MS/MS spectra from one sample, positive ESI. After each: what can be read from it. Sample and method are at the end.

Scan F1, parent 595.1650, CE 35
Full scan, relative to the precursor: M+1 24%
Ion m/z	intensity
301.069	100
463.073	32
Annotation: Composition C27H31O15+; not identified further. (p = 0.94). Eluted at 46.8 min.
Structure candidates, most likely first: Peonidin 3-O-sambubioside, COc1cc(-c2[o+]c3cc(O)cc(O)c3cc2OC2OC(CO)C(O)C(O)C2OC2OCC(O)C(O)C2O)ccc1O as [M]+: 5%; COc1cc(-c2[o+]c3cc(O)cc(O)c3cc2OC2OC(CO)C(OC3OC(CO)C(O)C3O)C(O)C2O)ccc1O as [M]+: 3%; COc1ccc(-c2cc(=O)c3c(O)cc(OC4OC(CO)C(OC5OCC(O)C(O)C5O)C(O)C4O)cc3o2)cc1O as [M+H]+: 3%; other: 89%
Fragment ions: 301.069 = C16H13O6+; 463.073 = C17H19O15+

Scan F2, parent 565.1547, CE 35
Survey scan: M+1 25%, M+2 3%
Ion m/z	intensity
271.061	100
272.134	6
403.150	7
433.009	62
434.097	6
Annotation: Composition C26H29O14+; not identified further. (p = 0.97). Eluted at 45.7 min.
Structure candidates for C26H28O14 [M+H]+, most likely first: Apiin, O=c1cc(-c2ccc(O)cc2)oc2cc(OC3OC(CO)C(O)C(O)C3OC3OCC(O)(CO)C3O)cc(O)c12: 30%; other: 70%
Fragment ions: 271.061 = C15H11O5+

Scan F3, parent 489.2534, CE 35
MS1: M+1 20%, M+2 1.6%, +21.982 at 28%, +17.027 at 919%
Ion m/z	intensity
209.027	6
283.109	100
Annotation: Formula only (level 4): C26H29FN8O, [M+H]+. Eluted at 33.9 min.
Fragment ions: 283.109 = C14H12FN6+

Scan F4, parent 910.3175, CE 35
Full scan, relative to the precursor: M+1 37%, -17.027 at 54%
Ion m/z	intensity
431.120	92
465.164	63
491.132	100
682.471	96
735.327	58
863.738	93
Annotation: Ion C38H56NO24+, likely [2M+NH4]+ of C19H26O12; structure open. Likely class: Organooxygen compounds. This ion alone may not settle the call. (p = 0.91). Eluted at 34.8 min.
Fragment ions: 465.164 = C37H21+

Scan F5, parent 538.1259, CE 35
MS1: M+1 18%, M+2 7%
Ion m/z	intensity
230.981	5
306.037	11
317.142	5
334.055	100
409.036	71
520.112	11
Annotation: Precursor ion composition C19H18F2N9O8+; no structure assigned. Eluted at 26.2 min.
Fragment ions: 317.142 = C16H18FN4O2+; 520.112 = C19H16F2N9O7+ (H2O lost)

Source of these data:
Listed for the study as a whole: Petroselinum crispum, blank sample
Acquired on: LTQ-FT (Thermo Fisher Scientific)
This injection: cultivar: Paramount; tissue: shoot; organism: Petroselinum crispum; treatment: greenhouse grown
Project: LC-MS analysis of parsley
